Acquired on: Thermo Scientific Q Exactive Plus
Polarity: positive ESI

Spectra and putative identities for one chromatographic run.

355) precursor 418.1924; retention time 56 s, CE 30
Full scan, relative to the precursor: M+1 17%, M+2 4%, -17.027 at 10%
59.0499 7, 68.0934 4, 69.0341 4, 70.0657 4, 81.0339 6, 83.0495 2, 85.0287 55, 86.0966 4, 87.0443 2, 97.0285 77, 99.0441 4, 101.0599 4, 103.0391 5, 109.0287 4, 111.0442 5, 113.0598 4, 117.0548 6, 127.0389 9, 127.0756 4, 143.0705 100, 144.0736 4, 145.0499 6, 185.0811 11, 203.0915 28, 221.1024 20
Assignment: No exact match. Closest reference: Palatinose, OCC1OC(OCC2OC(O)(CO)C(O)C2O)C(O)C(O)C1O ([M+NH4]+ 360.1500), shifted by +58.0419 (+C3H6O). (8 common, 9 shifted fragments) Formula C15H28O12, [M+NH4]+. The scaffold is a hypothesis.
Peaks: 69.0341 = C4H5O+; 81.0339 = C5H5O+; 85.0287 = C4H5O2+; 87.0443 = C4H7O2+; 97.0285 = C5H5O2+; 99.0441 = C5H7O2+; 103.0391 = C4H7O3+; 109.0287 = C6H5O2+; 113.0598 = C6H9O2+; 127.0389 = C6H7O3+; 127.0756 = C7H11O2+; 143.0705 = C7H11O3+; 145.0499 = C6H9O4+; 185.0811 = C9H13O4+; 203.0915 = C9H15O5+; 221.1024 = C9H17O6+

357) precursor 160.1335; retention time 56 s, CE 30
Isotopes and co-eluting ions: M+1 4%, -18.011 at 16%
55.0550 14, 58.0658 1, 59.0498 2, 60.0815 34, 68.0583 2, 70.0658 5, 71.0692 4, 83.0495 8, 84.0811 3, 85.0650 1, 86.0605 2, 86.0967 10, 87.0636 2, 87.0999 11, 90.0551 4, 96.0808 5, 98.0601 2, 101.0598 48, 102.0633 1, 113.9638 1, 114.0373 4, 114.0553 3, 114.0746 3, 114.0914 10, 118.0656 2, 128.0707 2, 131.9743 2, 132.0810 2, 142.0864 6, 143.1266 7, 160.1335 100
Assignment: Composition C8H18NO2+; not identified further. Confidence 1.00.
Peaks: 55.0550 = C4H7+; 60.0815 = C3H10N+; 70.0658 = C4H8N+ (loss of C4H10O2); 83.0495 = C5H7O+ (loss of C3H11NO); 84.0811 = C5H10N+ (loss of C3H8O2); 86.0967 = C5H12N+ (loss of C3H6O2); 90.0551 = C3H8NO2+ (loss of C5H10); 96.0808 = C6H10N+ (loss of C2H8O2); 101.0598 = C5H9O2+ (loss of C3H9N); 114.0914 = C6H12NO+ (loss of C2H6O); 160.1335 = C8H18NO2+ (precursor)

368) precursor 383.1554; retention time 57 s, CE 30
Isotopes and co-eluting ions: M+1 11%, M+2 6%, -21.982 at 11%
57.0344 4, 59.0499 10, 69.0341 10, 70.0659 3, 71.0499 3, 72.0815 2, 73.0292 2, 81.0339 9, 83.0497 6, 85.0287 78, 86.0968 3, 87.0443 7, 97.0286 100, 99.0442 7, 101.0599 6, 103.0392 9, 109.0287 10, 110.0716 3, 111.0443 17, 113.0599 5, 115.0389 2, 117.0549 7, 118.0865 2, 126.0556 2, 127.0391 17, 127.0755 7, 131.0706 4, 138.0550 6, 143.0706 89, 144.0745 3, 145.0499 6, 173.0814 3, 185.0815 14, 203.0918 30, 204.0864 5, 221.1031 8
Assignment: Ion C15H27O11+, likely [M+H]+ of C15H26O11; structure open. Confidence 0.72.
Peaks: 59.0499 = C3H7O+; 69.0341 = C4H5O+; 81.0339 = C5H5O+; 83.0497 = C5H7O+; 85.0287 = C4H5O2+; 87.0443 = C4H7O2+; 97.0286 = C5H5O2+; 99.0442 = C5H7O2+; 101.0599 = C5H9O2+; 103.0392 = C4H7O3+; 109.0287 = C6H5O2+; 111.0443 = C6H7O2+; 113.0599 = C6H9O2+; 117.0549 = C5H9O3+; 127.0391 = C6H7O3+; 127.0755 = C7H11O2+; 143.0706 = C7H11O3+; 145.0499 = C6H9O4+; 185.0815 = C9H13O4+; 203.0918 = C9H15O5+; 221.1031 = C9H17O6+

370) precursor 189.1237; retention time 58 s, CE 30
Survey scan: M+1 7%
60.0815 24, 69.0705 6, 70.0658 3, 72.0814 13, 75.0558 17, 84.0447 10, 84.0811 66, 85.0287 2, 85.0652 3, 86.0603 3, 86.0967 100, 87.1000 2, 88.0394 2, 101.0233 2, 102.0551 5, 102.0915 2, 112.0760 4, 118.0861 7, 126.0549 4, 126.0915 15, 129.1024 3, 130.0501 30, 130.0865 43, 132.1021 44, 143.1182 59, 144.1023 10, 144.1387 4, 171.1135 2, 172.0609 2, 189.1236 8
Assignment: Formula C8H16N2O3, ion [M+H]+. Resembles Gly-Ile (CCC(C)C(NC(=O)CN)C(=O)O) but not peak for peak; possibly an isomer. Belongs to Organic acids and derivatives > Carboxylic acids and derivatives.
Peaks: 69.0705 = C5H9+; 70.0658 = C4H8N+; 72.0814 = C4H10N+; 75.0558 = C2H7N2O+; 84.0447 = C4H6NO+; 84.0811 = C5H10N+; 86.0603 = C4H8NO+; 86.0967 = C5H12N+; 88.0394 = C3H6NO2+; 102.0551 = C4H8NO2+ (loss of C4H9NO); 118.0861 = C5H12NO2+ (loss of C3H5NO); 126.0915 = C7H12NO+ (loss of CH5NO2); 129.1024 = C6H13N2O+ (loss of C2H4O2); 130.0501 = C5H8NO3+ (loss of C3H9N); 130.0865 = C6H12NO2+ (loss of C2H5NO); 132.1021 = C6H14NO2+ (loss of C2H3NO); 143.1182 = C7H15N2O+ (loss of CH2O2); 144.1023 = C7H14NO2+ (loss of CH3NO); 171.1135 = C8H15N2O2+ (loss of H2O); 189.1236 = C8H17N2O3+ (precursor)

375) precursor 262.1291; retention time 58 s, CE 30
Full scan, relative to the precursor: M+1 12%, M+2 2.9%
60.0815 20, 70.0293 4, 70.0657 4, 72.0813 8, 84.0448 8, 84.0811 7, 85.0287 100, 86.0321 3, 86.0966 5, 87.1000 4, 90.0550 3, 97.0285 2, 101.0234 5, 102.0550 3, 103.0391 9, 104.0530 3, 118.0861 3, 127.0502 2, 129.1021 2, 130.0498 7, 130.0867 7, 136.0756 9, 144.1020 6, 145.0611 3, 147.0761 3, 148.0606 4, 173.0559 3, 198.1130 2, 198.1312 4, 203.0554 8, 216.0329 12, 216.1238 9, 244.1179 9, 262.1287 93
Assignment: CAR 4:1;O2, C11H19NO6, [M+H]+; acylcarnitine by its class-specific fragments. Only the carbons, unsaturation and extra oxygens of the chain are known.
Peaks: 60.0815 = C3H10N+; 72.0813 = C4H10N+; 84.0448 = C4H6NO+; 84.0811 = C5H10N+; 85.0287 = C4H5O2+; 86.0966 = C5H12N+; 101.0234 = C4H5O3+; 103.0391 = C4H7O3+; 130.0498 = C5H8NO3+; 130.0867 = C6H12NO2+; 136.0756 = C8H10NO+; 144.1020 = C7H14NO2+; 203.0554 = C8H11O6+ (loss of C3H9N); 216.1238 = C10H18NO4+ (loss of CH2O2); 244.1179 = C11H18NO5+ (loss of H2O); 262.1287 = C11H20NO6+ (precursor)

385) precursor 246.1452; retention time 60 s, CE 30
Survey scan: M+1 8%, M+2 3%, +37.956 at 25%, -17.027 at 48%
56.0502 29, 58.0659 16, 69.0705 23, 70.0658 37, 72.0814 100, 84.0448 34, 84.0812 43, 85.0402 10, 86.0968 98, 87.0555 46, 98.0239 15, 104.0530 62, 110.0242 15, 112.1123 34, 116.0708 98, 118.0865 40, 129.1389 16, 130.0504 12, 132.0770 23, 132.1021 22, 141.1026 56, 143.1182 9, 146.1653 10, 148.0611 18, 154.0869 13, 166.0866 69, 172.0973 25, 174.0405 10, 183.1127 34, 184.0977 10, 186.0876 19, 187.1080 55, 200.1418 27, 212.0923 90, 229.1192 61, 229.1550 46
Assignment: Ion C10H20N3O4+, likely [M+H]+ of C10H19N3O4; structure open. Likely class: Carboxylic acids and derivatives. Confidence 0.99.
Candidates for C10H19N3O4 [M+H]+, with the chance of each: 0.25 Asparaginyl-Isoleucine, CCC(C)C(NC(=O)C(N)CC(N)=O)C(=O)O; 0.04 Asn-Leu, CC(C)CC(NC(=O)C(N)CC(N)=O)C(=O)O; 0.71 not listed
Peaks: 56.0502 = C3H6N+; 58.0659 = C3H8N+; 69.0705 = C5H9+; 70.0658 = C4H8N+; 72.0814 = C4H10N+; 84.0448 = C4H6NO+; 84.0812 = C5H10N+; 85.0402 = C3H5N2O+; 86.0968 = C5H12N+; 87.0555 = C3H7N2O+; 98.0239 = C4H4NO2+; 110.0242 = C5H4NO2+; 112.1123 = C7H14N+; 116.0708 = C5H10NO2+; 118.0865 = C5H12NO2+; 129.1389 = C7H17N2+; 130.0504 = C5H8NO3+; 132.0770 = C4H10N3O2+; 132.1021 = C6H14NO2+; 141.1026 = C7H13N2O+; 143.1182 = C7H15N2O+; 146.1653 = C7H20N3+ (loss of C3O4); 148.0611 = C5H10NO4+ (loss of C5H10N2); 154.0869 = C8H12NO2+ (loss of C2H8N2O2); 166.0866 = C9H12NO2+ (loss of CH8N2O2); 172.0973 = C8H14NO3+ (loss of C2H6N2O); 183.1127 = C9H15N2O2+ (loss of CH5NO2); 184.0977 = C9H14NO3+ (loss of CH6N2O); 186.0876 = C7H12N3O3+ (loss of C3H8O); 187.1080 = C8H15N2O3+ (loss of C2H5NO); 229.1192 = C10H17N2O4+ (loss of NH3)

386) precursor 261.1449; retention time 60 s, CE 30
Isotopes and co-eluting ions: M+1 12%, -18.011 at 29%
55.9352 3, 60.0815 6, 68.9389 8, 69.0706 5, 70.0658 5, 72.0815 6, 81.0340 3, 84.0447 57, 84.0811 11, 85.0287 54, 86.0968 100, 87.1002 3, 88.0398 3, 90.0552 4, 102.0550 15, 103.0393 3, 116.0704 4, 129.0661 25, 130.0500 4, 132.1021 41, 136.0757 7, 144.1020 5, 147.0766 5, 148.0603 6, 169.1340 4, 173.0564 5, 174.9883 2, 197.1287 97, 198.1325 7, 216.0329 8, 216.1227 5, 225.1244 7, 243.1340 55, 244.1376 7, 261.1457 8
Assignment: Ion C11H21N2O5+, likely [M+H]+ of C11H20N2O5; structure open. Likely class: Carboxylic acids and derivatives. Confidence 0.97.
Candidates for C11H20N2O5 [M+H]+, with the chance of each: 0.09 Glu-Leu, CC(C)CC(NC(=O)C(N)CCC(=O)O)C(=O)O; 0.09 glutamylisoleucine, CCC(C)C(NC(=O)C(N)CCC(=O)O)C(=O)O; 0.82 not listed
Peaks: 60.0815 = C3H10N+; 69.0706 = C5H9+; 70.0658 = C4H8N+; 72.0815 = C4H10N+; 84.0447 = C4H6NO+; 84.0811 = C5H10N+; 85.0287 = C4H5O2+; 86.0968 = C5H12N+; 102.0550 = C4H8NO2+; 129.0661 = C5H9N2O2+; 132.1021 = C6H14NO2+; 136.0757 = C8H10NO+; 144.1020 = C7H14NO2+; 147.0766 = C5H11N2O3+; 148.0603 = C5H10NO4+; 173.0564 = C6H9N2O4+ (loss of C5H12O); 197.1287 = C10H17N2O2+ (loss of CH2O2 + H2O); 216.1227 = C10H18NO4+ (loss of CH3NO); 225.1244 = C11H17N2O3+ (loss of 2 H2O); 243.1340 = C11H19N2O4+ (loss of H2O); 261.1457 = C11H21N2O5+ (precursor)

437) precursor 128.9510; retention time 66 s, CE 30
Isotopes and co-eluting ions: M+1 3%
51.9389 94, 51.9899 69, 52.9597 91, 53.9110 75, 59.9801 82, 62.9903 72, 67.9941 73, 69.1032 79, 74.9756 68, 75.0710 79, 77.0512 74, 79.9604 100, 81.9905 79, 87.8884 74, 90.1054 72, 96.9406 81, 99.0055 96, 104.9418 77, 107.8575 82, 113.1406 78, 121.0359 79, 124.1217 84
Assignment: Unassigned.

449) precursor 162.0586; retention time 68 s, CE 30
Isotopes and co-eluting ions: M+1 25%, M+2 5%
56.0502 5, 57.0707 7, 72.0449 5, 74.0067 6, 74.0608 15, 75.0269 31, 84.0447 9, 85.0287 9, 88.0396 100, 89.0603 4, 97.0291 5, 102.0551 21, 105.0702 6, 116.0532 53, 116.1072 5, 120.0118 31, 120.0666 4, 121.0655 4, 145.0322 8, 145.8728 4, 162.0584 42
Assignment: Not annotated.

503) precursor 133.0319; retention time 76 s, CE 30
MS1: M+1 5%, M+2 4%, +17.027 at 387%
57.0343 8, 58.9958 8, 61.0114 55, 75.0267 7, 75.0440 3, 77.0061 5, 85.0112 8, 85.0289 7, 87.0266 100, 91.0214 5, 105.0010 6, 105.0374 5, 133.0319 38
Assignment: Composition C5H9O2S+; not identified further. Likely class: Lactones. Confidence 1.00.
Peaks: 57.0343 = C3H5O+ (loss of C2H4OS); 58.9958 = C2H3S+ (loss of C3H6O2); 61.0114 = C2H5S+ (loss of C3H4O2); 75.0267 = C3H7S+ (loss of C2H2O2); 77.0061 = C2H5OS+ (loss of C3H4O); 85.0112 = C4H5S+ (loss of CH4O2); 85.0289 = C4H5O2+ (loss of CH4S); 87.0266 = C4H7S+ (loss of CH2O2); 91.0214 = C3H7OS+ (loss of C2H2O); 105.0010 = C3H5O2S+ (loss of C2H4); 105.0374 = C4H9OS+ (loss of CO); 133.0319 = C5H9O2S+ (precursor)

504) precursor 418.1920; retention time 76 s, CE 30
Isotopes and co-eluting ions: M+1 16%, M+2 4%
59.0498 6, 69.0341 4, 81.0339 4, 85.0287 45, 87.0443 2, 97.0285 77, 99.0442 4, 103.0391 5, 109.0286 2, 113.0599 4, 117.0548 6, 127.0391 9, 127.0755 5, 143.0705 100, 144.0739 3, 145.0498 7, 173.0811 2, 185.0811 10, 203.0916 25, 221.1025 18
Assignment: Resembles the [M+NH4]+ spectrum of Palatinose (OCC1OC(OCC2OC(O)(CO)C(O)C2O)C(O)C(O)C1O, m/z 360.1500); the precursor differs by +C3H6O. 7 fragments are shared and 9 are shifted. So [M+NH4]+ of C15H28O12. Treat the relationship as a lead only.
Peaks: 69.0341 = C4H5O+; 81.0339 = C5H5O+; 85.0287 = C4H5O2+; 87.0443 = C4H7O2+; 97.0285 = C5H5O2+; 99.0442 = C5H7O2+; 103.0391 = C4H7O3+; 109.0286 = C6H5O2+; 113.0599 = C6H9O2+; 127.0391 = C6H7O3+; 127.0755 = C7H11O2+; 143.0705 = C7H11O3+; 145.0498 = C6H9O4+; 173.0811 = C8H13O4+; 185.0811 = C9H13O4+; 203.0916 = C9H15O5+; 221.1025 = C9H17O6+

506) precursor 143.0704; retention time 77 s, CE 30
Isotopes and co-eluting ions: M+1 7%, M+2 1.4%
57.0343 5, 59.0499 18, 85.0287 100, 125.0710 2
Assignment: Composition C7H11O3+; not identified further. Confidence 0.99.
Peaks: 57.0343 = C3H5O+ (loss of C4H6O2); 59.0499 = C3H7O+ (loss of C4H4O2); 85.0287 = C4H5O2+ (loss of C3H6O)

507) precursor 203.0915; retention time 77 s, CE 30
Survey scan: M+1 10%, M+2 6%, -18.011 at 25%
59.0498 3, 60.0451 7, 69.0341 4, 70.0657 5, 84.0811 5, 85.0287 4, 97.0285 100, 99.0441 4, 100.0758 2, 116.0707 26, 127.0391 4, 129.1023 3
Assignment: Composition C9H15O5+; not identified further. Confidence 0.96.
Peaks: 85.0287 = C4H5O2+; 97.0285 = C5H5O2+

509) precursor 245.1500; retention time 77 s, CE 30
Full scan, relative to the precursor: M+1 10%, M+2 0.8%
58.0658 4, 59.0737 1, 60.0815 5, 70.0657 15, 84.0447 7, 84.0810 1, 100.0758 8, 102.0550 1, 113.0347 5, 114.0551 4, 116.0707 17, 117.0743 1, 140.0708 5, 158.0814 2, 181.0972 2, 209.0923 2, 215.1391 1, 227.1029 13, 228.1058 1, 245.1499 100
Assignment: Composition C11H21N2O4+; not identified further. Likely class: Carboxylic acids and derivatives. Confidence 0.98.
Peaks: 58.0658 = C3H8N+; 60.0815 = C3H10N+; 70.0657 = C4H8N+; 84.0447 = C4H6NO+; 84.0810 = C5H10N+; 100.0758 = C5H10NO+; 102.0550 = C4H8NO2+; 113.0347 = C4H5N2O2+; 114.0551 = C5H8NO2+; 116.0707 = C5H10NO2+; 140.0708 = C7H10NO2+; 158.0814 = C7H12NO3+ (loss of C4H9NO); 181.0972 = C9H13N2O2+ (loss of C2H8O2); 245.1499 = C11H21N2O4+ (precursor)

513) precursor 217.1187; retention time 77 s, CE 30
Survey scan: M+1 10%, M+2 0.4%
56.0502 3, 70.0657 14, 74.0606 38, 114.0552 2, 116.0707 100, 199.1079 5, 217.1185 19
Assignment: [M+H]+ of H-thr-pro-oh (C9H16N2O4); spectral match. CC(O)C(N)C(=O)N1CCCC1C(=O)O. (Organic acids and derivatives > Carboxylic acids and derivatives).
Peaks: 56.0502 = C3H6N+; 70.0657 = C4H8N+ pyrrolinium (proline/pyrrolidine immonium); 74.0606 = C3H8NO+; 114.0552 = C5H8NO2+ (piece *N1CCCC1C(=O)O); 116.0707 = C5H10NO2+ (piece *N1CCCC1C(=O)O); 199.1079 = C9H15N2O3+ (loss of H2O); 217.1185 = C9H17N2O4+ (precursor)

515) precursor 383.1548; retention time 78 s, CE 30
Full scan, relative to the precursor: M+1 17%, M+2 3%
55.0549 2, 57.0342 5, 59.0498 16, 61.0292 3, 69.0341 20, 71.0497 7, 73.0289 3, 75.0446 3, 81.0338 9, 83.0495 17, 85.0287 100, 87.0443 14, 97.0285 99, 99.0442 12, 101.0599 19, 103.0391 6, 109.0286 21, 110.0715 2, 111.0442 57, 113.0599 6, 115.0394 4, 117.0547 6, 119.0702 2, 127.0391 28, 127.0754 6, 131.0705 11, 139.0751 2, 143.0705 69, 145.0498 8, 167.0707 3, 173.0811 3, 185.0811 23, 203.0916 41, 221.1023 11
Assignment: Ion C15H27O11+, likely [M+H]+ of C15H26O11; structure open. Confidence 0.71.
Peaks: 57.0342 = C3H5O+; 59.0498 = C3H7O+; 69.0341 = C4H5O+; 71.0497 = C4H7O+; 81.0338 = C5H5O+; 83.0495 = C5H7O+; 85.0287 = C4H5O2+; 87.0443 = C4H7O2+; 97.0285 = C5H5O2+; 99.0442 = C5H7O2+; 101.0599 = C5H9O2+; 103.0391 = C4H7O3+; 109.0286 = C6H5O2+; 111.0442 = C6H7O2+; 113.0599 = C6H9O2+; 117.0547 = C5H9O3+; 127.0391 = C6H7O3+; 127.0754 = C7H11O2+; 131.0705 = C6H11O3+; 143.0705 = C7H11O3+; 145.0498 = C6H9O4+; 185.0811 = C9H13O4+; 203.0916 = C9H15O5+; 221.1023 = C9H17O6+

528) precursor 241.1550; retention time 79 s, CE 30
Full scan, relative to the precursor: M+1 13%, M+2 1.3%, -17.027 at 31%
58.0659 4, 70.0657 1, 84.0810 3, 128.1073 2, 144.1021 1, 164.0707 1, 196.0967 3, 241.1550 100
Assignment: Composition C12H21N2O3+; not identified further. Likely class: Carboxylic acids and derivatives. Confidence 1.00.
Candidates, with the chance of each: 0.30 N,N-dimethyl-prolyl-proline, C[N+]1(C)CCCC1C(=O)N1CCCC1C(=O)O as [M]+; 0.03 CN(C)CCC=CC(=O)N1CCCC1C(=O)O as [M+H]+ (in silico); 0.67 not listed
Peaks: 58.0659 = C3H8N+; 70.0657 = C4H8N+; 84.0810 = C5H10N+; 128.1073 = C7H14NO+; 144.1021 = C7H14NO2+ (loss of C5H7NO); 164.0707 = C9H10NO2+ (loss of C3H11NO); 196.0967 = C10H14NO3+ (loss of C2H7N); 241.1550 = C12H21N2O3+ (precursor)

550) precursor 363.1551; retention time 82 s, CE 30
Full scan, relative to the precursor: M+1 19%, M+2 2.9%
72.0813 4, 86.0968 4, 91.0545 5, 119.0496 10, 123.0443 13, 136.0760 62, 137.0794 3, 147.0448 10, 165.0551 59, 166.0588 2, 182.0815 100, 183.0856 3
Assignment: Composition C18H23N2O6+; not identified further. Likely class: Carboxylic acids and derivatives. Confidence 1.00.
Peaks: 72.0813 = C4H10N+; 91.0545 = C7H7+; 119.0496 = C8H7O+; 123.0443 = C7H7O2+; 136.0760 = C8H10NO+; 147.0448 = C9H7O2+; 165.0551 = C9H9O3+; 182.0815 = C9H12NO3+
